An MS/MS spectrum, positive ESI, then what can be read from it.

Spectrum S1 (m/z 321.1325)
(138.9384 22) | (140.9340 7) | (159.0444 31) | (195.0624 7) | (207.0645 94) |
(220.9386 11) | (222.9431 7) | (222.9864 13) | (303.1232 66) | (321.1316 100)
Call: [M+H]+ of C17H20O6: mycophenolic acid, COc1c(C)c2c(c(O)c1CC=C(C)CCC(=O)O)C(=O)OC2, or an isomer much like it. Likely class: Isocoumarans. Retention 0.4 min.
Candidates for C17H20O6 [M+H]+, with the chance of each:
mycophenolic acid, COc1c(C)c2c(c(O)c1CC=C(C)CCC(=O)O)C(=O)OC2 (40%)
CC(=CCc1c(O)c2c(c(C)c1CO)COC2=O)CCC(=O)O (9%)
COc1c(C)c2c(c(O)c1CCC=CCCC(=O)O)C(=O)OC2 (7%)
COc1c(C)c2c(c(O)c1CCC1(C)CCC(=O)O1)C(=O)OC2 (7%)
COc1c(C)c2c(c3c1CCC(C)(CCC(=O)O)O3)C(=O)OC2 (6%)
something else (31%)
Assigned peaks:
159.0444 C10H7O2+
207.0645 C11H11O4+
303.1232 C17H19O5+ (H2O lost)
321.1316 C17H21O6+ (precursor)

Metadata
Organism: Homo sapiens
Method: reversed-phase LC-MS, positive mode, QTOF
Treatment: peak exercise
Clinical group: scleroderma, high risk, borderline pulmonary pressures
Material: plasma
Title: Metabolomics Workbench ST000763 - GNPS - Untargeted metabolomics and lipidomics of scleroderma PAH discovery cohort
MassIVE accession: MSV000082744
